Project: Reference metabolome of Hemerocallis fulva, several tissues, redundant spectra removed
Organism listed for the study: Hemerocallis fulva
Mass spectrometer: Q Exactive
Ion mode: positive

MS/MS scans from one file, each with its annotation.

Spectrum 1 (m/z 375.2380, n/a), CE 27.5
177.164 / 100 "C13H21+"
85.029 / 85 "C4H5O2+"
191.034 / 56
213.185 / 51 "C13H25O2+"
69.071 / 49 "C5H9+"
195.175 / 45 "C13H23O+"
95.086 / 44 "C7H11+"
247.097 / 42
121.101 / 36 "C9H13+"
69.034 / 35 "C4H5O+"
Call: Ion formula C19H35O7+; adduct and structure open. (p = 1.00)

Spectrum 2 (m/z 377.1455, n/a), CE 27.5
377.145 / 100 "C17H21N4O6+ precursor"
243.088 / 65 "C12H11N4O2+ from *n1c2nc(=O)[nH]c(=O)c-2nc2cc(C)c(C)cc21"
172.087 / 26 "C10H10N3+"
216.077 / 14 "C11H10N3O2+"
69.034 / 11 "C4H5O+"
57.034 / 7 "C3H5O+"
198.067 / 5 "C11H8N3O+"
99.044 / 5 "C5H7O2+"
200.082 / 4 "C11H10N3O+"
359.136 / 4 "C17H19N4O5+"
Call: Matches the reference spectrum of Riboflavin. Formula C17H20N4O6, ion [M+H]+, structure Cc1cc2nc3c(=O)[nH]c(=O)nc-3n(CC(O)C(O)C(O)CO)c2cc1C. Compound class: Organoheterocyclic compounds / Pteridines and derivatives.

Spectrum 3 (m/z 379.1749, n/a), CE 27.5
107.086 / 100 "C8H11+"
69.034 / 45 "C4H5O+"
275.164 / 44 "C17H23O3+"
119.086 / 41 "C9H11+"
105.070 / 41 "C8H9+"
121.101 / 41 "C9H13+"
93.070 / 30 "C7H9+"
257.154 / 29 "C17H21O2+"
149.133 / 26 "C11H17+"
159.117 / 26 "C12H15+"
Call: Ion formula C20H27O7+; adduct and structure open. (p = 0.99)

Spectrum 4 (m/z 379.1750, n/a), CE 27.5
107.086 / 100 "C8H11+"
275.164 / 46 "C17H23O3+"
69.034 / 44 "C4H5O+"
105.070 / 43 "C8H9+"
119.086 / 42 "C9H11+"
121.101 / 40 "C9H13+"
95.086 / 33 "C7H11+"
159.117 / 30 "C12H15+"
81.071 / 28 "C6H9+"
257.153 / 28 "C17H21O2+"
Call: Ion formula C20H27O7+; adduct and structure open. (p = 0.99)

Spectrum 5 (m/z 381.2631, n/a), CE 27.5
289.216 / 100 "C19H29O2+"
165.127 / 82 "C11H17O+"
381.264 / 48 "C22H37O5+ precursor"
109.065 / 35 "C7H9O+"
93.070 / 24 "C7H9+"
81.071 / 21 "C6H9+"
107.086 / 21 "C8H11+"
191.143 / 20 "C13H19O+"
95.050 / 20 "C6H7O+"
95.086 / 19 "C7H11+"
Call: Likely formula C22H36O5 ([M+H]+, ion C22H37O5+). (p = 0.70)

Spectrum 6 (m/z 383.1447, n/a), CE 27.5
203.081 / 100 "C11H11N2O2+"
130.065 / 67 "C9H8N+"
175.087 / 61 "C10H11N2O+"
157.076 / 61 "C10H9N2+"
158.060 / 53 "C10H8NO+"
221.092 / 50 "C11H13N2O3+"
263.102 / 49 "C13H15N2O4+"
85.029 / 34 "C4H5O2+"
217.097 / 32 "C12H13N2O2+"
365.134 / 31 "C17H21N2O7+"
Call: Likely formula C17H22N2O8 ([M+H]+, ion C17H23N2O8+). (p = 0.93)

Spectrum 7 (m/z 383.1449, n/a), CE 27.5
203.082 / 100 "C11H11N2O2+"
130.065 / 64 "C9H8N+"
157.076 / 58 "C10H9N2+"
175.087 / 54 "C10H11N2O+"
221.092 / 48 "C11H13N2O3+"
158.060 / 46 "C10H8NO+"
263.103 / 39 "C13H15N2O4+"
217.097 / 32 "C12H13N2O2+"
85.029 / 30 "C4H5O2+"
365.134 / 29 "C17H21N2O7+"
Call: Likely formula C17H22N2O8 ([M+H]+, ion C17H23N2O8+). (p = 0.93)

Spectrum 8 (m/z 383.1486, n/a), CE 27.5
383.149 / 100 "C22H23O6+ precursor"
351.123 / 21 "C21H19O5+"
291.101 / 16 "C19H15O3+"
247.075 / 16 "C17H11O2+"
368.126 / 15 "C21H20O6+•"
248.083 / 14 "C17H12O2+•"
293.080 / 14 "C18H13O4+"
323.127 / 13 "C20H19O4+"
353.102 / 12 "C20H17O6+"
263.107 / 11 "C18H15O2+"
Call: Ion formula C22H23O6+; adduct and structure open. (p = 0.97)

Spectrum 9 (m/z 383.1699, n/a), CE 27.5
69.034 / 100 "C4H5O+"
105.070 / 85 "C8H9+"
81.034 / 70 "C5H5O+"
93.070 / 62 "C7H9+"
119.086 / 59 "C9H11+"
81.070 / 59 "C6H9+"
91.055 / 57 "C7H7+"
85.029 / 52 "C4H5O2+"
107.086 / 51 "C8H11+"
71.050 / 48 "C4H7O+"
Call: Ion formula C19H27O8+; adduct and structure open. (p = 0.93)

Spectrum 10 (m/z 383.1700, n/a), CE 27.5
69.034 / 100 "C4H5O+"
105.070 / 82 "C8H9+"
81.034 / 78 "C5H5O+"
71.050 / 75 "C4H7O+"
173.096 / 62 "C12H13O+"
91.055 / 58 "C7H7+"
107.086 / 55 "C8H11+"
93.070 / 55 "C7H9+"
145.101 / 54 "C11H13+"
119.086 / 52 "C9H11+"
Call: Ion formula C19H27O8+; adduct and structure open. (p = 0.93)

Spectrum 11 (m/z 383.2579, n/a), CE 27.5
93.070 / 100 "C7H9+"
221.153 / 87 "C14H21O2+"
105.070 / 64 "C8H9+"
383.257 / 56 "C25H35O3+ precursor"
119.086 / 55 "C9H11+"
165.091 / 49 "C10H13O2+"
121.101 / 48 "C9H13+"
107.086 / 48 "C8H11+"
91.055 / 40 "C7H7+"
95.086 / 40 "C7H11+"
Call: Likely formula C25H34O3 ([M+H]+, ion C25H35O3+). Class: Prenol lipids. (p = 0.74).
Structure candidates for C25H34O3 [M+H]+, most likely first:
5,6-epoxy-3-hydroxy-5,6-dihydro-12'-apo-beta-caroten-12'-al, CC(C=O)=CC=CC=C(C)C=CC=C(C)C=CC12OC1(C)CC(O)CC2(C)C: 25%
CC(C=O)=CC=CC=C(C)C=CC=C(C)C=C=C1C(C)(C)CC(O)CC1(C)O: 4%
CC(C=CC=C(C)C=CC1=C(C)C(=O)C(O)CC1(C)C)=CC=CC=C(C)CO (in silico): 3%
other: 68%

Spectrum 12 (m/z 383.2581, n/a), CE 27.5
93.070 / 100 "C7H9+"
105.070 / 85 "C8H9+"
119.086 / 56 "C9H11+"
221.154 / 55 "C14H21O2+"
383.257 / 53 "C25H35O3+ precursor"
91.055 / 49 "C7H7+"
107.086 / 47 "C8H11+"
121.101 / 39 "C9H13+"
81.071 / 37 "C6H9+"
95.086 / 36 "C7H11+"
Call: Likely formula C25H34O3 ([M+H]+, ion C25H35O3+). Class: Prenol lipids. (p = 0.74).
Structure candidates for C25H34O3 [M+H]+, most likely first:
5,6-epoxy-3-hydroxy-5,6-dihydro-12'-apo-beta-caroten-12'-al, CC(C=O)=CC=CC=C(C)C=CC=C(C)C=CC12OC1(C)CC(O)CC2(C)C: 25%
CC(C=O)=CC=CC=C(C)C=CC=C(C)C=C=C1C(C)(C)CC(O)CC1(C)O: 4%
CC(C=CC=C(C)C=CC1=C(C)C(=O)C(O)CC1(C)C)=CC=CC=C(C)CO (in silico): 3%
other: 68%

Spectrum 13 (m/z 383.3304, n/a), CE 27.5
95.086 / 100 "C7H11+"
119.086 / 85 "C9H11+"
191.180 / 70 "C14H23+"
107.086 / 69 "C8H11+"
383.330 / 69 "C27H43O+ precursor"
121.101 / 68 "C9H13+"
105.070 / 66 "C8H9+"
81.071 / 61 "C6H9+"
93.070 / 60 "C7H9+"
161.132 / 46 "C12H17+"
Call: Ion formula C27H43O+; adduct and structure open. Class: Steroids and steroid derivatives. (p = 1.00)

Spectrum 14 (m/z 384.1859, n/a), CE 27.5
85.029 / 100 "C4H5O2+"
127.039 / 83 "C6H7O3+"
105.019 / 69 "C3H5O4+"
87.008 / 42 "C3H3O3+"
69.034 / 34 "C4H5O+"
81.034 / 30 "C5H5O+"
97.029 / 30 "C5H5O2+"
231.049 / 28
145.049 / 27 "C6H9O4+"
109.029 / 24 "C6H5O2+"
Call: Likely formula C15H26O10 ([M+NH4]+, ion C15H30NO10+). Class: Organooxygen compounds. (p = 0.95).
Structure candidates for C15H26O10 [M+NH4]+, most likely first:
CCCCOCCOC1OC(COC(=O)CC(=O)O)C(O)C(O)C1O (in silico): 19%
other: 81%

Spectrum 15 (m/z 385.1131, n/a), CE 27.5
161.060 / 100 "C10H9O2+"
105.070 / 61 "C8H9+"
133.065 / 54 "C9H9O+"
193.086 / 48 "C11H13O3+"
167.071 / 22 "C9H11O3+"
251.092 / 20 "C13H15O5+"
115.055 / 14 "C9H7+"
261.076 / 10 "C14H13O5+"
163.039 / 9 "C9H7O3+"
207.065 / 8 "C11H11O4+"
Call: Likely formula C17H20O10 ([M+H]+, ion C17H21O10+). (p = 0.94)

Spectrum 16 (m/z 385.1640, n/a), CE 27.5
167.070 / 100 "C9H11O3+"
385.163 / 35 "C22H25O6+ precursor"
231.102 / 21 "C14H15O3+"
107.049 / 15 "C7H7O+"
149.023 / 11 "C8H5O3+"
179.070 / 10 "C10H11O3+"
193.050 / 10 "C10H9O4+"
79.055 / 10 "C6H7+"
181.086 / 8 "C10H13O3+"
123.044 / 8 "C7H7O2+"
Call: Ion formula C22H25O6+; adduct and structure open. (p = 0.93)

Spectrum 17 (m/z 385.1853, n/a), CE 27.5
81.071 / 100 "C6H9+"
95.086 / 46 "C7H11+"
93.070 / 34 "C7H9+"
107.086 / 32 "C8H11+"
69.034 / 31 "C4H5O+"
123.117 / 31 "C9H15+"
85.029 / 29 "C4H5O2+"
105.070 / 27 "C8H9+"
67.055 / 27 "C5H7+"
167.071 / 26 "C9H11O3+"
Call: Ion formula C19H29O8+; adduct and structure open. (p = 0.98)

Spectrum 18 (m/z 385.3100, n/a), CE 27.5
121.101 / 100 "C9H13+"
135.117 / 69 "C10H15+"
107.086 / 67 "C8H11+"
191.179 / 55 "C14H23+"
95.086 / 55 "C7H11+"
385.310 / 51 "C26H41O2+ precursor"
109.102 / 47 "C8H13+"
93.070 / 39 "C7H9+"
105.070 / 34 "C8H9+"
133.101 / 34 "C10H13+"
Call: Ion formula C26H41O2+; adduct and structure open. Class: Steroids and steroid derivatives. (p = 1.00)

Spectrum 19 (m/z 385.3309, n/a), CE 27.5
385.332 / 100 "C23H45O4+ precursor"
69.071 / 73 "C5H9+"
55.055 / 60 "C4H7+"
83.086 / 50 "C6H11+"
57.071 / 50 "C4H9+"
97.102 / 37 "C7H13+"
95.086 / 35 "C7H11+"
71.086 / 33 "C5H11+"
81.071 / 32 "C6H9+"
57.034 / 23 "C3H5O+"
Call: Likely formula C23H44O4 ([M+H]+, ion C23H45O4+). (p = 0.95)

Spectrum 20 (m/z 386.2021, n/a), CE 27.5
167.070 / 100 "C9H11O3+"
85.029 / 45 "C4H5O2+"
70.066 / 41
86.097 / 37
343.136 / 34
69.034 / 32 "C4H5O+"
97.029 / 26 "C5H5O2+"
145.049 / 21 "C6H9O4+"
84.081 / 21
133.050 / 18 "C5H9O4+"
Call: Ion formula C15H32NO10+; adduct and structure open. (p = 0.98)

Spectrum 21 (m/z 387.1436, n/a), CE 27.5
137.060 / 100 "C8H9O2+"
181.050 / 29 "C9H9O4+"
387.144 / 29 "C21H23O7+ precursor"
167.070 / 18 "C9H11O3+"
357.133 / 12 "C20H21O6+"
191.070 / 11 "C11H11O3+"
151.039 / 10 "C8H7O3+"
122.036 / 7
103.055 / 4 "C8H7+"
163.075 / 4 "C10H11O2+"
Call: Ion formula C21H23O7+; adduct and structure open. (p = 1.00)

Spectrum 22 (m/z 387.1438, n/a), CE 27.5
177.055 / 100 "C10H9O3+"
149.060 / 74 "C9H9O2+"
137.060 / 52 "C8H9O2+"
133.065 / 43 "C9H9O+"
106.042 / 42 "C7H6O+•"
161.060 / 36 "C10H9O2+"
131.049 / 25 "C9H7O+"
167.070 / 23 "C9H11O3+"
105.070 / 23 "C8H9+"
103.055 / 23 "C8H7+"
Call: Ion formula C21H23O7+; adduct and structure open. (p = 1.00)

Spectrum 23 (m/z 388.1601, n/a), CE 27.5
124.040 / 100 "C6H6NO2+"
268.082 / 66 "C12H14NO6+"
106.029 / 45 "C6H4NO+"
81.034 / 16 "C5H5O+"
250.071 / 11
163.039 / 10 "C9H7O3+"
85.029 / 9 "C4H5O2+"
109.029 / 8 "C6H5O2+"
69.034 / 8 "C4H5O+"
78.035 / 8 "C5H4N+"
Call: Likely formula C17H25NO9 ([M+H]+, ion C17H26NO9+). (p = 0.96)

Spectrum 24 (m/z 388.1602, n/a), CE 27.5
127.039 / 100 "C6H7O3+"
145.049 / 73 "C6H9O4+"
97.029 / 71 "C5H5O2+"
231.050 / 62 "C9H11O7+"
85.029 / 54 "C4H5O2+"
69.034 / 51 "C4H5O+"
87.008 / 30 "C3H3O3+"
81.034 / 29 "C5H5O+"
99.045 / 27 "C5H7O2+"
105.019 / 24 "C3H5O4+"
Call: Likely formula C17H22O9 ([M+NH4]+, ion C17H26NO9+). Class: Organooxygen compounds. (p = 0.98).
Structure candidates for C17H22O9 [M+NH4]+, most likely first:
O=C(O)CC(=O)OCC1OC(OCCc2ccccc2)C(O)C(O)C1O (in silico): 19%
other: 81%

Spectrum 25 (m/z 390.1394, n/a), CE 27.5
107.049 / 100 "C7H7O+"
124.076 / 14
79.055 / 7 "C6H7+"
85.029 / 7 "C4H5O2+"
127.039 / 6 "C6H7O3+"
105.019 / 4
97.029 / 3
109.029 / 3
81.034 / 3
Call: Ion formula C16H24NO10+; adduct and structure open. Class: Organooxygen compounds. (p = 0.99)

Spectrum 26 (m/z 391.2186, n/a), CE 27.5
187.144 / 100 "C9H19N2O2+"
74.061 / 75 "C3H8NO+"
86.097 / 60 "C5H12N+"
177.087 / 46 "C6H13N2O4+"
215.139 / 31 "C10H19N2O3+"
101.071 / 28 "C4H9N2O+"
244.082 / 20 "C10H14NO6+"
84.045 / 19 "C4H6NO+"
56.050 / 17 "C3H6N+"
149.023 / 16 "C8H5O3+"
Call: Likely formula C16H30N4O7 ([M+H]+, ion C16H31N4O7+). Class: Polypeptides. (p = 0.95)

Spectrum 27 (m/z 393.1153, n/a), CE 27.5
393.115 / 100 "C17H22NaO9+ precursor"
349.125 / 34 "C16H22NaO7+"
307.115 / 4 "C14H20NaO6+"
120.081 / 3
105.070 / 2 "C8H9+"
350.129 / 2
271.042 / 2
86.097 / 1
Call: Likely formula C17H22O9 ([M+Na]+, ion C17H22NaO9+). (p = 0.95)

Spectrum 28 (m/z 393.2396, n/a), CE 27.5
155.010 / 100 "C3H8O5P+"
98.985 / 66 "H4O4P+"
57.071 / 35 "C4H9+"
71.086 / 25 "C5H11+"
95.086 / 23 "C7H11+"
81.070 / 17 "C6H9+"
85.102 / 14 "C6H13+"
67.055 / 13 "C5H7+"
83.086 / 12 "C6H11+"
109.102 / 11 "C8H13+"
Call: Ion formula C19H38O6P+; adduct and structure open. Class: Glycerophospholipids. (p = 1.00).
Structure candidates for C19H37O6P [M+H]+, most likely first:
CPA(16:0/0:0), CCCCCCCCCCCCCCCC(=O)OCC1COP(=O)(O)O1: 30%
other: 70%

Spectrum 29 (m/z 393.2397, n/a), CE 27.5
155.010 / 100 "C3H8O5P+"
98.985 / 67 "H4O4P+"
57.071 / 36 "C4H9+"
95.086 / 27 "C7H11+"
71.086 / 24 "C5H11+"
81.071 / 17 "C6H9+"
67.055 / 15 "C5H7+"
85.102 / 14 "C6H13+"
83.086 / 13 "C6H11+"
109.101 / 12 "C8H13+"
Call: Ion formula C19H38O6P+; adduct and structure open. Class: Glycerophospholipids. (p = 1.00).
Structure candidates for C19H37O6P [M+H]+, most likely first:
CPA(16:0/0:0), CCCCCCCCCCCCCCCC(=O)OCC1COP(=O)(O)O1: 30%
other: 70%

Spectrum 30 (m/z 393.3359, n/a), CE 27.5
127.039 / 100 "C6H7O3+"
57.071 / 15 "C4H9+"
71.086 / 14 "C5H11+"
393.336 / 11 "C25H45O3+ precursor"
85.102 / 9 "C6H13+"
109.029 / 9 "C6H5O2+"
81.034 / 8 "C5H5O+"
55.019 / 7 "C3H3O+"
115.039 / 7 "C5H7O3+"
197.117 / 6 "C11H17O3+"
Call: Ion formula C25H45O3+; adduct and structure open. (p = 0.99)

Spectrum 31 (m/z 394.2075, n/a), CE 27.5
85.029 / 100 "C4H5O2+"
69.071 / 75 "C5H9+"
127.039 / 64 "C6H7O3+"
69.034 / 43 "C4H5O+"
105.019 / 40 "C3H5O4+"
87.008 / 38 "C3H3O3+"
97.029 / 32 "C5H5O2+"
81.034 / 30 "C5H5O+"
109.029 / 23 "C6H5O2+"
145.050 / 21 "C6H9O4+"
Call: Likely formula C17H28O9 ([M+NH4]+, ion C17H32NO9+). (p = 0.97).
Structure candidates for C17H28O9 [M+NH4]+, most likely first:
C=CCCCCCCOC1OC(COC(=O)CC(=O)O)C(O)C(O)C1O (in silico): 14%
other: 86%

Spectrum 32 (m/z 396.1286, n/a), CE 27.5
204.065 / 100 "C11H10NO3+"
176.071 / 79 "C10H10NO2+"
396.129 / 78 "C18H22NO9+ precursor"
222.076 / 67 "C11H12NO4+"
163.039 / 50 "C9H7O3+"
187.039 / 30 "C11H7O3+"
178.086 / 24 "C10H12NO2+"
162.055 / 20 "C9H8NO2+"
161.060 / 19 "C10H9O2+"
95.050 / 18 "C6H7O+"
Call: Ion formula C18H22NO9+; adduct and structure open. Class: Organooxygen compounds. (p = 0.97)

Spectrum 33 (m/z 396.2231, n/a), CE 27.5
85.029 / 100 "C4H5O2+"
105.019 / 75 "C3H5O4+"
127.039 / 70 "C6H7O3+"
87.008 / 43 "C3H3O3+"
69.034 / 40 "C4H5O+"
109.029 / 31 "C6H5O2+"
97.029 / 29 "C5H5O2+"
81.034 / 26 "C5H5O+"
145.050 / 25 "C6H9O4+"
100.113 / 23
Call: Ion formula C17H34NO9+; adduct and structure open. Class: Fatty Acyls. (p = 1.00)

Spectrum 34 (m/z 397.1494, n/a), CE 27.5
235.096 / 100 "C13H15O4+"
191.070 / 62 "C11H11O3+"
217.086 / 5 "C13H13O3+"
236.099 / 3
Call: Likely formula C19H24O9 ([M+H]+, ion C19H25O9+). Class: Benzopyrans. (p = 0.98)

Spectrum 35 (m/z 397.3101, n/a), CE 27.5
397.310 / 100 "C27H41O2+ precursor"
95.086 / 67 "C7H11+"
107.086 / 59 "C8H11+"
81.071 / 55 "C6H9+"
135.117 / 52 "C10H15+"
105.070 / 50 "C8H9+"
133.101 / 48 "C10H13+"
121.101 / 47 "C9H13+"
119.086 / 47 "C9H11+"
93.070 / 47 "C7H9+"
Call: Ion formula C27H41O2+; adduct and structure open. Class: Steroids and steroid derivatives. (p = 1.00).
Structure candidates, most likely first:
3beta,7alpha-Dihydroxy-5-cholestenoate, CC(CCCC(C)C1CCC2C3C(O)C=C4CC(O)CCC4(C)C3CCC12C)C(=O)O as [M+H-2H2O]+: 22%
CC(CCCC(C)C1CCC2C3C=CC4=CC(O)CCC4(C)C3CCC12C)C(=O)O as [M+H-H2O]+: 4%
3beta,4beta-dihydroxycholest-5-en-26-oate, CC(CCCC(C)C1CCC2C3CC=C4C(O)C(O)CCC4(C)C3CCC12C)C(=O)O as [M+H-2H2O]+: 4%
other: 70%

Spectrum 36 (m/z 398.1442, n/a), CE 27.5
236.092 / 100 "C12H14NO4+"
188.071 / 80 "C11H10NO2+"
172.076 / 40 "C11H10NO+"
218.081 / 23 "C12H12NO3+"
159.068 / 15 "C10H9NO+•"
200.071 / 13 "C12H10NO2+"
398.144 / 8 "C18H24NO9+ precursor"
160.076 / 5 "C10H10NO+"
163.039 / 5 "C9H7O3+"
206.081 / 3
Call: Likely formula C18H23NO9 ([M+H]+, ion C18H24NO9+). (p = 0.96)

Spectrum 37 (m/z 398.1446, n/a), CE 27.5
236.092 / 100 "C12H14NO4+"
188.071 / 73 "C11H10NO2+"
172.076 / 34 "C11H10NO+"
218.081 / 22 "C12H12NO3+"
85.029 / 16 "C4H5O2+"
159.068 / 14 "C10H9NO+•"
200.070 / 12 "C12H10NO2+"
398.144 / 11 "C18H24NO9+ precursor"
69.034 / 8 "C4H5O+"
97.029 / 6 "C5H5O2+"
Call: Likely formula C18H23NO9 ([M+H]+, ion C18H24NO9+). (p = 0.95)

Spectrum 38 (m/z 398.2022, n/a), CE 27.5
85.029 / 100 "C4H5O2+"
133.050 / 92 "C5H9O4+"
69.034 / 83 "C4H5O+"
115.039 / 76 "C5H7O3+"
97.029 / 74 "C5H5O2+"
145.050 / 44 "C6H9O4+"
163.039 / 43 "C9H7O3+"
87.045 / 40 "C4H7O2+"
69.071 / 32 "C5H9+"
70.066 / 29
Call: Ion formula C16H32NO10+; adduct and structure open. (p = 0.99)
